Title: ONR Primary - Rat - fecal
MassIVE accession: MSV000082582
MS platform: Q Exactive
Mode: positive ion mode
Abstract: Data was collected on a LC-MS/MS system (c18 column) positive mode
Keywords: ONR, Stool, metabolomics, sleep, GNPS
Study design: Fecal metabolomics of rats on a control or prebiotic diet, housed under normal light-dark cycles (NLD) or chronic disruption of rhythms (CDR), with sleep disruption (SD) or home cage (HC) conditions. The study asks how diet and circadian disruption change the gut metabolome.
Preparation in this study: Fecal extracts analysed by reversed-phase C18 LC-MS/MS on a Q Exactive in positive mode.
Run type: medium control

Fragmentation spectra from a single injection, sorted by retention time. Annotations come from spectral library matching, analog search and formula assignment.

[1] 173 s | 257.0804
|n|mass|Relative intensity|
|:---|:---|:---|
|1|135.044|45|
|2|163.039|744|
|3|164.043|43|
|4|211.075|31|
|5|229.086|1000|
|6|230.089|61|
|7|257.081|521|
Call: Composition C15H13O4+; not identified further.
Peak formulas, by exact mass: m/z 135.044 C8H7O2+ (C7H6O2 lost); m/z 163.039 C9H7O3+ (C6H6O lost); m/z 229.086 C14H13O3+ (CO lost); m/z 257.081 precursor

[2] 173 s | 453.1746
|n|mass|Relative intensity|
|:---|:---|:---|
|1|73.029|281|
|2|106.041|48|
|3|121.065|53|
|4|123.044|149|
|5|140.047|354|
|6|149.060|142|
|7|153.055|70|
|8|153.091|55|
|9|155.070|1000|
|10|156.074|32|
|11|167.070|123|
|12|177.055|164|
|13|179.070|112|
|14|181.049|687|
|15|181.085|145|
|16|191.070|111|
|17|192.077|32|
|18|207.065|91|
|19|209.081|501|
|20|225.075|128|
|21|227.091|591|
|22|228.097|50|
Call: Composition C22H29O10+; not identified further. Class: Organooxygen compounds.
Peak formulas, by exact mass: m/z 73.029 C3H5O2+; m/z 121.065 C8H9O+; m/z 123.044 C7H7O2+; m/z 140.047 C7H8O3+•; m/z 149.060 C9H9O2+; m/z 153.055 C8H9O3+; m/z 153.091 C9H13O2+; m/z 155.070 C8H11O3+; m/z 167.070 C9H11O3+; m/z 177.055 C10H9O3+; m/z 179.070 C10H11O3+; m/z 181.049 C9H9O4+; m/z 191.070 C11H11O3+; m/z 207.065 C11H11O4+; m/z 209.081 C11H13O4+; m/z 225.075 C11H13O5+; m/z 227.091 C11H15O5+

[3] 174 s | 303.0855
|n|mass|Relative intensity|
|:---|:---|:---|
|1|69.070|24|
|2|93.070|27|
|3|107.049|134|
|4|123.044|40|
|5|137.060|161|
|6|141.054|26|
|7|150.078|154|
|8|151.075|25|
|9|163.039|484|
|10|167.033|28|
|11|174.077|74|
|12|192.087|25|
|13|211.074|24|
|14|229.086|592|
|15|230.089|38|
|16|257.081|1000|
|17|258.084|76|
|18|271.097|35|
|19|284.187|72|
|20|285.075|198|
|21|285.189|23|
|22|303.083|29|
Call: C16H15O6+; most likely C16H14O6 as [M+H]+. No structure assigned.
Peak formulas, by exact mass: m/z 107.049 C7H7O+ (C9H8O5 lost); m/z 123.044 C7H7O2+ (C9H8O4 lost); m/z 137.060 C8H9O2+ (C8H6O4 lost); m/z 163.039 C9H7O3+ (C7H8O3 lost); m/z 229.086 C14H13O3+ (C2H2O3 lost); m/z 257.081 C15H13O4+ (CH2O2 lost); m/z 285.075 C16H13O5+ (H2O lost); m/z 303.083 precursor

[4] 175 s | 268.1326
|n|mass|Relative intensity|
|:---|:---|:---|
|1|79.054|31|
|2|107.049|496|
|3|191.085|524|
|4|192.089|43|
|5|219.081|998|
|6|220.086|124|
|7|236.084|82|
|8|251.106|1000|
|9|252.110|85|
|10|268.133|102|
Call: C17H17NO2, seen as [M+H]+. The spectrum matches 1-methoxy-5,6,6a,7-tetrahydro-4H-dibenzo[de,g]quinolin-2-ol, COc1c(O)cc2c3c1-c1ccccc1CC3NCC2 (MSI level 2). Compound class: Alkaloids and derivatives > Aporphines.
Peak formulas, by exact mass: m/z 191.085 C15H11+ (C2H7NO2 lost); m/z 219.081 C16H11O+ (CH7NO lost); m/z 251.106 C17H15O2+ (NH3 lost); m/z 268.133 precursor

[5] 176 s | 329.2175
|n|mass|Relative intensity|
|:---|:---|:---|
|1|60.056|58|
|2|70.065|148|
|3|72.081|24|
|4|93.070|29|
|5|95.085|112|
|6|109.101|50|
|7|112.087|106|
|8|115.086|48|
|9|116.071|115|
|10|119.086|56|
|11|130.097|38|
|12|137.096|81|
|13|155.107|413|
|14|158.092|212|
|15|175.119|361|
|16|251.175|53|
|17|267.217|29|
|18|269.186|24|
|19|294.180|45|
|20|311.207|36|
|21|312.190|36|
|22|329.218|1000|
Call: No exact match. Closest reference: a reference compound, CCCC=CC(=O)NC(CCCNC(=N)N)C(=O)O ([M+H]+ 271.1765), shifted by +58.0419 (+C3H6O). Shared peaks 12, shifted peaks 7. Formula C15H28N4O4, [M+H]+. The scaffold is a hypothesis.
Peak formulas, by exact mass: m/z 70.065 C4H8N+; m/z 72.081 C4H10N+; m/z 112.087 C5H10N3+; m/z 115.086 C5H11N2O+; m/z 116.071 C5H10NO2+; m/z 130.097 C5H12N3O+ (C10H17NO3 lost); m/z 137.096 C9H13O+ (C6H16N4O3 lost); m/z 155.107 C9H15O2+ (C6H14N4O2 lost); m/z 158.092 C6H12N3O2+ (C9H17NO2 lost); m/z 175.119 C6H15N4O2+ (C9H14O2 lost); m/z 251.175 C14H23N2O2+ (CH6N2O2 lost); m/z 269.186 C14H25N2O3+ (CH4N2O lost); m/z 311.207 C15H27N4O3+ (H2O lost); m/z 329.218 precursor

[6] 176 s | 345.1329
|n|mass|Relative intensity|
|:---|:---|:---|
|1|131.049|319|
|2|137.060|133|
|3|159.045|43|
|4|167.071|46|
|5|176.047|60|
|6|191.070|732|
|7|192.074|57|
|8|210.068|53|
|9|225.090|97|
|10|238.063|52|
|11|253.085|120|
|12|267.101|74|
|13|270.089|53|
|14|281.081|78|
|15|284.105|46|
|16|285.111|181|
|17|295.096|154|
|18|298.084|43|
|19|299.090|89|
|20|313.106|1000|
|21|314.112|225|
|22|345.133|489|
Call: Composition C19H21O6+; not identified further.
Peak formulas, by exact mass: m/z 131.049 C9H7O+; m/z 137.060 C8H9O2+; m/z 159.045 C10H7O2+ (C9H14O4 lost); m/z 167.071 C9H11O3+ (C10H10O3 lost); m/z 191.070 C11H11O3+ (C8H10O3 lost); m/z 225.090 C15H13O2+ (C4H8O4 lost); m/z 253.085 C16H13O3+ (C3H8O3 lost); m/z 267.101 C17H15O3+ (C2H6O3 lost); m/z 281.081 C17H13O4+ (C2H8O2 lost); m/z 285.111 C17H17O4+ (C2H4O2 lost); m/z 295.096 C18H15O4+ (CH6O2 lost); m/z 313.106 C18H17O5+ (CH4O lost); m/z 345.133 precursor

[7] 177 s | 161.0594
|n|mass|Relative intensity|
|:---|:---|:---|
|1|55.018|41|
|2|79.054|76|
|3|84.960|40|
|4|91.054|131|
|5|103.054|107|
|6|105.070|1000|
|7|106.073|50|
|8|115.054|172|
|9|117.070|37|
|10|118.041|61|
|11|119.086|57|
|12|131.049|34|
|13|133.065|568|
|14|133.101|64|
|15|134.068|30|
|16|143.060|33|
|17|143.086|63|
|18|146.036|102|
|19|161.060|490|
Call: Composition C10H9O2+; not identified further.
Peak formulas, by exact mass: m/z 55.018 C3H3O+ (C7H6O lost); m/z 79.054 C6H7+ (C4H2O2 lost); m/z 91.054 C7H7+ (C3H2O2 lost); m/z 103.054 C8H7+ (C2H2O2 lost); m/z 105.070 C8H9+ (C2O2 lost); m/z 115.054 C9H7+ (CH2O2 lost); m/z 133.065 C9H9O+ (CO lost); m/z 146.036 C9H6O2+•; m/z 161.060 precursor

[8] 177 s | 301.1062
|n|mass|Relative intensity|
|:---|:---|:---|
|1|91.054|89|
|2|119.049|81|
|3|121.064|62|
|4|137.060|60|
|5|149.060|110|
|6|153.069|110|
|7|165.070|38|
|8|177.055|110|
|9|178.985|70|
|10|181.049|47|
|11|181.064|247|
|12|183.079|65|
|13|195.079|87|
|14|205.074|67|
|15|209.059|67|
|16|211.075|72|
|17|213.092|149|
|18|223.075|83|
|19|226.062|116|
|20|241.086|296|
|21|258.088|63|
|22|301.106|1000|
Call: C17H17O5+; most likely C17H16O5 as [M+H]+. No structure assigned.
Peak formulas, by exact mass: m/z 91.054 C7H7+; m/z 119.049 C8H7O+ (C9H10O4 lost); m/z 121.064 C8H9O+ (C9H8O4 lost); m/z 137.060 C8H9O2+ (C9H8O3 lost); m/z 149.060 C9H9O2+ (C8H8O3 lost); m/z 153.069 C12H9+ (C5H8O5 lost); m/z 165.070 C13H9+ (C4H8O5 lost); m/z 177.055 C10H9O3+ (C7H8O2 lost); m/z 181.049 C9H9O4+ (C8H8O lost); m/z 181.064 C13H9O+ (C4H8O4 lost); m/z 195.079 C14H11O+ (C3H6O4 lost); m/z 209.059 C14H9O2+ (C3H8O3 lost); m/z 211.075 C14H11O2+ (C3H6O3 lost); m/z 213.092 C14H13O2+ (C3H4O3 lost); m/z 223.075 C15H11O2+ (C2H6O3 lost); m/z 226.062 C14H10O3+•; m/z 241.086 C15H13O3+ (C2H4O2 lost); m/z 258.088 C15H14O4+•; m/z 301.106 precursor
Candidates for C17H16O5 [M+H]+, with the chance of each: 2,3-bis(4-hydroxy-3-methoxyphenyl)prop-2-enal, COc1cc(C=C(C=O)c2ccc(O)c(OC)c2)ccc1O 9%; COc1cc(C=Cc2cc(C=O)c(O)c(OC)c2)ccc1O 6%; not listed 85%

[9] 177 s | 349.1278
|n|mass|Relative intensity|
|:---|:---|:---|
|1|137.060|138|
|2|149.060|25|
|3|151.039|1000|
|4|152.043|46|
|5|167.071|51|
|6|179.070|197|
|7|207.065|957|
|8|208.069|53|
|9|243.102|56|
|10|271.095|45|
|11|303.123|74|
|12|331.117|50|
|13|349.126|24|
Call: C18H21O7+; most likely C18H20O7 as [M+H]+. No structure assigned.
Peak formulas, by exact mass: m/z 137.060 C8H9O2+; m/z 151.039 C8H7O3+ (C10H14O4 lost); m/z 167.071 C9H11O3+ (C9H10O4 lost); m/z 179.070 C10H11O3+ (C8H10O4 lost); m/z 207.065 C11H11O4+ (C7H10O3 lost); m/z 243.102 C15H15O3+ (C3H6O4 lost); m/z 271.095 C16H15O4+ (C2H6O3 lost); m/z 303.123 C17H19O5+ (CH2O2 lost); m/z 331.117 C18H19O6+ (H2O lost); m/z 349.126 precursor
Candidates for C18H20O7 [M+H]+, with the chance of each: COc1cc(C(=O)C(CO)c2cc(OC)c(O)c(OC)c2)ccc1O 12%; not listed 88%

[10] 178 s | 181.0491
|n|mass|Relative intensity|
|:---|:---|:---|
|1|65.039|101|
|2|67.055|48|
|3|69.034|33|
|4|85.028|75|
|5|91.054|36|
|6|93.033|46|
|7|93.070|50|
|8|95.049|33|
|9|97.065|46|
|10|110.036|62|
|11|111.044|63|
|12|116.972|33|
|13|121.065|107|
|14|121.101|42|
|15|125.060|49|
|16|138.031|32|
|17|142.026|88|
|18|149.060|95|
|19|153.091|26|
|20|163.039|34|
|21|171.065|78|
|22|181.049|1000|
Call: Composition C9H9O4+; not identified further.
Peak formulas, by exact mass: m/z 65.039 C5H5+ (C4H4O4 lost); m/z 67.055 C5H7+ (C4H2O4 lost); m/z 69.034 C4H5O+ (C5H4O3 lost); m/z 85.028 C4H5O2+ (C5H4O2 lost); m/z 91.054 C7H7+ (C2H2O4 lost); m/z 93.033 C6H5O+ (C3H4O3 lost); m/z 93.070 C7H9+ (C2O4 lost); m/z 95.049 C6H7O+ (C3H2O3 lost); m/z 97.065 C6H9O+ (C3O3 lost); m/z 110.036 C6H6O2+•; m/z 111.044 C6H7O2+ (C3H2O2 lost); m/z 125.060 C7H9O2+ (C2O2 lost); m/z 138.031 C7H6O3+•; m/z 142.026 C6H6O4+•; m/z 163.039 C9H7O3+ (H2O lost); m/z 181.049 precursor

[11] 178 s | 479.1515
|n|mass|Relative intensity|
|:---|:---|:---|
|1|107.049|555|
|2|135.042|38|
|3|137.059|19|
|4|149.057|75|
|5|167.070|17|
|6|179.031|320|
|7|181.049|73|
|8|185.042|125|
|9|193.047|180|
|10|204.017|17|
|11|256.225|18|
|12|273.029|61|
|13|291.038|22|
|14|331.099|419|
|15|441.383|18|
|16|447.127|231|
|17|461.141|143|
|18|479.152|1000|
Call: C21H28NaO11+; most likely C21H28O11 as [M+Na]+. No structure assigned.
Peak formulas, by exact mass: m/z 107.049 C7H7O+; m/z 135.042 C6H8NaO2+; m/z 149.057 C7H10NaO2+; m/z 179.031 C7H8NaO4+; m/z 181.049 C9H9O4+; m/z 185.042 C6H10NaO5+; m/z 193.047 C8H10NaO4+; m/z 331.099 C12H20NaO9+ (C9H8O2 lost); m/z 447.127 C20H24NaO10+ (CH4O lost); m/z 461.141 C21H26NaO10+ (H2O lost); m/z 479.152 precursor

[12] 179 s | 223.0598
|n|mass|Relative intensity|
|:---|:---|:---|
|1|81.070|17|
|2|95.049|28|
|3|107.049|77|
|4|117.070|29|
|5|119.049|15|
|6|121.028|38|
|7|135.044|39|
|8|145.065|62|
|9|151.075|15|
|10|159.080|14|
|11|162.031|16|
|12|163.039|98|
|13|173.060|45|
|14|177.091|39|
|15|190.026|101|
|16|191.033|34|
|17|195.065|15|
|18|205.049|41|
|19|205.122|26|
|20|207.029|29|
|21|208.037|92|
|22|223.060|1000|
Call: Composition C11H11O5+; not identified further.
Peak formulas, by exact mass: m/z 95.049 C6H7O+ (C5H4O4 lost); m/z 107.049 C7H7O+ (C4H4O4 lost); m/z 117.070 C9H9+ (C2H2O5 lost); m/z 119.049 C8H7O+ (C3H4O4 lost); m/z 121.028 C7H5O2+ (C4H6O3 lost); m/z 135.044 C8H7O2+ (C3H4O3 lost); m/z 145.065 C10H9O+ (CH2O4 lost); m/z 151.075 C9H11O2+ (C2O3 lost); m/z 162.031 C9H6O3+•; m/z 163.039 C9H7O3+ (C2H4O2 lost); m/z 190.026 C10H6O4+•; m/z 191.033 C10H7O4+ (CH4O lost); m/z 195.065 C10H11O4+ (CO lost); m/z 205.049 C11H9O4+ (H2O lost); m/z 207.029 C10H7O5+ (CH4 lost); m/z 208.037 C10H8O5+•; m/z 223.060 precursor

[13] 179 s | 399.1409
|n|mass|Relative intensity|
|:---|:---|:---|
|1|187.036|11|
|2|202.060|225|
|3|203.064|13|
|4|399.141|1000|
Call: C20H24NaO7+; most likely C20H24O7 as [M+Na]+. No structure assigned.
Peak formulas, by exact mass: m/z 187.036 C9H8NaO3+; m/z 202.060 C10H11NaO3+•; m/z 399.141 precursor
Candidates for C20H24O7 [M+Na]+, with the chance of each: COc1cc(C(O)C(CO)Oc2ccc(C=CCO)cc2OC)ccc1O 39%; not listed 61%

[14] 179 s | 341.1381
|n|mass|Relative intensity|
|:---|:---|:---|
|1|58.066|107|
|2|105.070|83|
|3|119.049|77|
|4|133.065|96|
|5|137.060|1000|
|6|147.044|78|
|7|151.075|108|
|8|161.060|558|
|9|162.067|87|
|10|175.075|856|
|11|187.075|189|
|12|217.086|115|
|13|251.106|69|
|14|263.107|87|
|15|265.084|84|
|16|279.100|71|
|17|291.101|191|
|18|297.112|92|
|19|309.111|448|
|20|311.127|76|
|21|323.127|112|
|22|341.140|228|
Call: Composition C20H21O5+; not identified further.
Peak formulas, by exact mass: m/z 105.070 C8H9+; m/z 119.049 C8H7O+; m/z 133.065 C9H9O+; m/z 137.060 C8H9O2+; m/z 147.044 C9H7O2+ (C11H14O3 lost); m/z 151.075 C9H11O2+ (C11H10O3 lost); m/z 161.060 C10H9O2+ (C10H12O3 lost); m/z 175.075 C11H11O2+ (C9H10O3 lost); m/z 187.075 C12H11O2+ (C8H10O3 lost); m/z 217.086 C13H13O3+ (C7H8O2 lost); m/z 251.106 C17H15O2+ (C3H6O3 lost); m/z 263.107 C18H15O2+ (C2H6O3 lost); m/z 279.100 C18H15O3+ (C2H6O2 lost); m/z 291.101 C19H15O3+ (CH6O2 lost); m/z 297.112 C18H17O4+ (C2H4O lost); m/z 309.111 C19H17O4+ (CH4O lost); m/z 311.127 C19H19O4+ (CH2O lost); m/z 323.127 C20H19O4+ (H2O lost); m/z 341.140 precursor

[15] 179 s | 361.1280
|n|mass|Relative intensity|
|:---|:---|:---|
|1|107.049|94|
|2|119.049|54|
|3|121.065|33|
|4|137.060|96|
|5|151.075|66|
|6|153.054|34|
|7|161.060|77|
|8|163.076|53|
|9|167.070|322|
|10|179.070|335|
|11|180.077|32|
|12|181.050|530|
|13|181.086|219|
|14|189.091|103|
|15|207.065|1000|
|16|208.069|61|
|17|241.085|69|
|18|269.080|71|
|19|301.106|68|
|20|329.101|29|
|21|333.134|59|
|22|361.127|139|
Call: Composition C19H21O7+; not identified further.
Peak formulas, by exact mass: m/z 107.049 C7H7O+; m/z 119.049 C8H7O+; m/z 137.060 C8H9O2+; m/z 151.075 C9H11O2+; m/z 161.060 C10H9O2+; m/z 163.076 C10H11O2+ (C9H10O5 lost); m/z 167.070 C9H11O3+ (C10H10O4 lost); m/z 179.070 C10H11O3+ (C9H10O4 lost); m/z 181.050 C9H9O4+ (C10H12O3 lost); m/z 181.086 C10H13O3+ (C9H8O4 lost); m/z 189.091 C12H13O2+ (C7H8O5 lost); m/z 207.065 C11H11O4+ (C8H10O3 lost); m/z 241.085 C15H13O3+ (C4H8O4 lost); m/z 269.080 C16H13O4+ (C3H8O3 lost); m/z 333.134 C18H21O6+ (CO lost); m/z 361.127 precursor

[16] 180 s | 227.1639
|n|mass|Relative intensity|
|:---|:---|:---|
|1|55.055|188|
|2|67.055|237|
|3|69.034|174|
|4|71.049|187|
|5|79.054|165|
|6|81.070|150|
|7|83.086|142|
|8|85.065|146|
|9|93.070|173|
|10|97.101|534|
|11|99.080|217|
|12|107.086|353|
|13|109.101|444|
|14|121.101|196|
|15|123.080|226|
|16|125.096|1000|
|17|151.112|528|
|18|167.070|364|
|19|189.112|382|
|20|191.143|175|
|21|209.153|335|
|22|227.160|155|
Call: Composition C13H23O3+; not identified further.
Peak formulas, by exact mass: m/z 55.055 C4H7+ (C9H16O3 lost); m/z 67.055 C5H7+ (C8H16O3 lost); m/z 69.034 C4H5O+ (C9H18O2 lost); m/z 71.049 C4H7O+ (C9H16O2 lost); m/z 79.054 C6H7+ (C7H16O3 lost); m/z 81.070 C6H9+ (C7H14O3 lost); m/z 83.086 C6H11+ (C7H12O3 lost); m/z 85.065 C5H9O+ (C8H14O2 lost); m/z 93.070 C7H9+ (C6H14O3 lost); m/z 97.101 C7H13+ (C6H10O3 lost); m/z 99.080 C6H11O+ (C7H12O2 lost); m/z 107.086 C8H11+ (C5H12O3 lost); m/z 109.101 C8H13+ (C5H10O3 lost); m/z 121.101 C9H13+ (C4H10O3 lost); m/z 123.080 C8H11O+ (C5H12O2 lost); m/z 125.096 C8H13O+ (C5H10O2 lost); m/z 151.112 C10H15O+ (C3H8O2 lost); m/z 191.143 C13H19O+ (2 H2O lost); m/z 209.153 C13H21O2+ (H2O lost)

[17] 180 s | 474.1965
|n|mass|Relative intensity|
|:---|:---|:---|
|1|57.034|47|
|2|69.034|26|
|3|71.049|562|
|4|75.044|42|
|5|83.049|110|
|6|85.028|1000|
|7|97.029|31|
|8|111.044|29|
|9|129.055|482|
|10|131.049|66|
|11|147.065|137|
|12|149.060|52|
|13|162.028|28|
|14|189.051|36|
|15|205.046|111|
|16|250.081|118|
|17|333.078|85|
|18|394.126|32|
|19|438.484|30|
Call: C21H32NO11+; most likely C21H28O11 as [M+NH4]+. No structure assigned. Class: Cinnamic acids and derivatives.
Peak formulas, by exact mass: m/z 57.034 C3H5O+; m/z 71.049 C4H7O+; m/z 75.044 C3H7O2+; m/z 83.049 C5H7O+; m/z 85.028 C4H5O2+; m/z 129.055 C6H9O3+; m/z 131.049 C9H7O+; m/z 147.065 C6H11O4+; m/z 149.060 C9H9O2+

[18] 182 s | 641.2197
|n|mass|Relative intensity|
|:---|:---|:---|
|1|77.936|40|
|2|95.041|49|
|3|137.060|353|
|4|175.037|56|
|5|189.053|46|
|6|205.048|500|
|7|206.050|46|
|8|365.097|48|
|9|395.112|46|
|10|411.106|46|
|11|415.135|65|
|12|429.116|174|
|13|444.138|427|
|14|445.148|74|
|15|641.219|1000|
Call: C31H38NaO13+; most likely C31H38O13 as [M+Na]+. No structure assigned.
Peak formulas, by exact mass: m/z 137.060 C8H9O2+; m/z 175.037 C8H8NaO3+; m/z 205.048 C9H10NaO4+; m/z 395.112 C22H19O7+; m/z 415.135 C20H24NaO8+; m/z 429.116 C20H22NaO9+; m/z 444.138 C21H25NaO9+•; m/z 641.219 precursor

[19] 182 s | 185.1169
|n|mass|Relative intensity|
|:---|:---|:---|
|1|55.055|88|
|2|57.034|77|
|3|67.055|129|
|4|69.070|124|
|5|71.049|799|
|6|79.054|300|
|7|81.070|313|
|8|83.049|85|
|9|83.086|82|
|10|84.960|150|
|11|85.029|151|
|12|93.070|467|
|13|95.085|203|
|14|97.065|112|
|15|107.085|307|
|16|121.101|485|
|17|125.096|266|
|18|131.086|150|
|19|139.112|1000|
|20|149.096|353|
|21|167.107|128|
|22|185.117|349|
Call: Composition C10H17O3+; not identified further.
Peak formulas, by exact mass: m/z 55.055 C4H7+ (C6H10O3 lost); m/z 57.034 C3H5O+ (C7H12O2 lost); m/z 67.055 C5H7+ (C5H10O3 lost); m/z 69.070 C5H9+ (C5H8O3 lost); m/z 71.049 C4H7O+ (C6H10O2 lost); m/z 79.054 C6H7+ (C4H10O3 lost); m/z 81.070 C6H9+ (C4H8O3 lost); m/z 83.049 C5H7O+ (C5H10O2 lost); m/z 83.086 C6H11+ (C4H6O3 lost); m/z 85.029 C4H5O2+ (C6H12O lost); m/z 93.070 C7H9+ (C3H8O3 lost); m/z 95.085 C7H11+ (C3H6O3 lost); m/z 97.065 C6H9O+ (C4H8O2 lost); m/z 107.085 C8H11+ (C2H6O3 lost); m/z 121.101 C9H13+ (CH2O2 + H2O lost); m/z 125.096 C8H13O+ (C2H4O2 lost); m/z 131.086 C10H11+ (3 H2O lost); m/z 139.112 C9H15O+ (CH2O2 lost); m/z 149.096 C10H13O+ (2 H2O lost); m/z 167.107 C10H15O2+ (H2O lost); m/z 185.117 precursor

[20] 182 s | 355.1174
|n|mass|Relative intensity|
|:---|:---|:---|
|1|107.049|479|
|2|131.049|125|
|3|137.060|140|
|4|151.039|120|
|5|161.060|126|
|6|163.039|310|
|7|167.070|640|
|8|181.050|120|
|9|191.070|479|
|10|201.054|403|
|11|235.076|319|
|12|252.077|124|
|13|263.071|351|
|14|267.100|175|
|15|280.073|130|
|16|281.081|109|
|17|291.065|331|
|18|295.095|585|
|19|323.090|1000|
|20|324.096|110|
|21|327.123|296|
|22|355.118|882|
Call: Composition C20H19O6+; not identified further.
Peak formulas, by exact mass: m/z 107.049 C7H7O+; m/z 131.049 C9H7O+; m/z 137.060 C8H9O2+; m/z 151.039 C8H7O3+; m/z 161.060 C10H9O2+ (C10H10O4 lost); m/z 163.039 C9H7O3+ (C11H12O3 lost); m/z 167.070 C9H11O3+ (C11H8O3 lost); m/z 181.050 C9H9O4+ (C11H10O2 lost); m/z 191.070 C11H11O3+ (C9H8O3 lost); m/z 201.054 C12H9O3+ (C8H10O3 lost); m/z 235.076 C16H11O2+ (C4H8O4 lost); m/z 263.071 C17H11O3+ (C3H8O3 lost); m/z 280.073 C17H12O4+•; m/z 281.081 C17H13O4+ (C3H6O2 lost); m/z 291.065 C18H11O4+ (C2H8O2 lost); m/z 323.090 C19H15O5+ (CH4O lost); m/z 327.123 C19H19O5+ (CO lost); m/z 355.118 precursor

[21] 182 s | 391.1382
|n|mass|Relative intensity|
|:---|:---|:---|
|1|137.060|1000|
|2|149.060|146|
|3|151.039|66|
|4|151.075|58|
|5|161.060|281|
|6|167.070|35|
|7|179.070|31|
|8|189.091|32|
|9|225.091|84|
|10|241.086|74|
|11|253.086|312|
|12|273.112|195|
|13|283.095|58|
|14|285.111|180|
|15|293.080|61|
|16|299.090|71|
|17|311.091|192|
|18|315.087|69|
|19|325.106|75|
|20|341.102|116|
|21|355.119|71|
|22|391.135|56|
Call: C20H23O8+; most likely C20H22O8 as [M+H]+. No structure assigned.
Peak formulas, by exact mass: m/z 137.060 C8H9O2+; m/z 149.060 C9H9O2+; m/z 151.039 C8H7O3+; m/z 151.075 C9H11O2+; m/z 161.060 C10H9O2+; m/z 225.091 C15H13O2+ (C5H10O6 lost); m/z 241.086 C15H13O3+ (C5H10O5 lost); m/z 253.086 C16H13O3+ (C4H10O5 lost); m/z 273.112 C16H17O4+ (C4H6O4 lost); m/z 285.111 C17H17O4+ (C3H6O4 lost); m/z 293.080 C18H13O4+ (C2H10O4 lost); m/z 299.090 C17H15O5+ (C3H8O3 lost); m/z 311.091 C18H15O5+ (C2H8O3 lost); m/z 315.087 C17H15O6+ (C3H8O2 lost); m/z 325.106 C19H17O5+ (CH6O3 lost); m/z 341.102 C19H17O6+ (CH6O2 lost); m/z 391.135 precursor
Candidates for C20H22O8 [M+H]+, with the chance of each: COc1cc(C2Oc3c(OC)cc(C(=O)C(O)CO)cc3C2CO)ccc1O 14%; not listed 86%

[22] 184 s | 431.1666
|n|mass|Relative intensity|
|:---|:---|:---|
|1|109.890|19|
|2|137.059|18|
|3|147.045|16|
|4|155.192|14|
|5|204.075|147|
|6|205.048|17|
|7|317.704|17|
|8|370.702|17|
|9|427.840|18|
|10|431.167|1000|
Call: Composition C21H28NaO8+; not identified further.
Peak formulas, by exact mass: m/z 137.059 C8H9O2+; m/z 147.045 C9H7O2+; m/z 204.075 C10H13NaO3+•; m/z 205.048 C9H10NaO4+; m/z 431.167 precursor

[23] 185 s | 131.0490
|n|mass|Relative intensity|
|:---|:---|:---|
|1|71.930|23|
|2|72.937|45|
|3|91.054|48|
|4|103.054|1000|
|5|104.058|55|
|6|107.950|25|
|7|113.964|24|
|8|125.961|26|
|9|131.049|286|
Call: Composition C9H7O+; not identified further.
Peak formulas, by exact mass: m/z 103.054 C8H7+ (CO lost); m/z 131.049 precursor

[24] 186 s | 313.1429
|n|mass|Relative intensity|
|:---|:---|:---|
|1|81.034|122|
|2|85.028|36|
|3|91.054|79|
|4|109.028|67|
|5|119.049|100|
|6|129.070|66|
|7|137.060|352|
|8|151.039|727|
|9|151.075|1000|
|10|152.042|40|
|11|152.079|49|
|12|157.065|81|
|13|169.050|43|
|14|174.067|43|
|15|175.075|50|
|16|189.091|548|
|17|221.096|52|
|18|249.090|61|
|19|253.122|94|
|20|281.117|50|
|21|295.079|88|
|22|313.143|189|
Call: Composition C19H21O4+; not identified further.
Peak formulas, by exact mass: m/z 81.034 C5H5O+; m/z 91.054 C7H7+; m/z 109.028 C6H5O2+; m/z 119.049 C8H7O+ (C11H14O3 lost); m/z 129.070 C10H9+ (C9H12O4 lost); m/z 137.060 C8H9O2+ (C11H12O2 lost); m/z 151.039 C8H7O3+ (C11H14O lost); m/z 151.075 C9H11O2+ (C10H10O2 lost); m/z 157.065 C11H9O+ (C8H12O3 lost); m/z 169.050 C8H9O4+ (C11H12 lost); m/z 175.075 C11H11O2+ (C8H10O2 lost); m/z 189.091 C12H13O2+ (C7H8O2 lost); m/z 221.096 C16H13O+ (C3H8O3 lost); m/z 249.090 C17H13O2+ (C2H8O2 lost); m/z 253.122 C17H17O2+ (C2H4O2 lost); m/z 281.117 C18H17O3+ (CH4O lost); m/z 313.143 precursor

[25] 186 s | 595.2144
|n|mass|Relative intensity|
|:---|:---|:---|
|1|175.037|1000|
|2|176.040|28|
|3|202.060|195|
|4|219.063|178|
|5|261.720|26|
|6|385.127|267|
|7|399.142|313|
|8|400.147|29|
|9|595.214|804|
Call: C30H36NaO11+; most likely C30H36O11 as [M+Na]+. No structure assigned.
Peak formulas, by exact mass: m/z 175.037 C8H8NaO3+; m/z 202.060 C10H11NaO3+•; m/z 219.063 C10H12NaO4+; m/z 385.127 C21H21O7+; m/z 399.142 C20H24NaO7+ (C10H12O4 lost); m/z 595.214 precursor
Candidates for C30H36O11 [M+Na]+, with the chance of each: COc1cc(C(O)C(CO)Oc2ccc(C(O)C(CO)Oc3ccc(C=CCO)cc3OC)cc2OC)ccc1O (in silico) 13%; COc1cc(C(O)C(CO)Oc2c(OC)cc(C3Oc4c(O)cc(CCCO)cc4C3CO)cc2OC)ccc1O (in silico) 6%; COc1cc(C(O)C(CO)Oc2ccc(C3OC(c4ccc(O)c(OC)c4)C(CO)C3CO)cc2OC)ccc1O 3%; COc1ccc(C(O)C(CO)Oc2c(OC)cc(C3Oc4c(O)cc(CCCO)cc4C3CO)cc2OC)cc1O 3%; not listed 75%
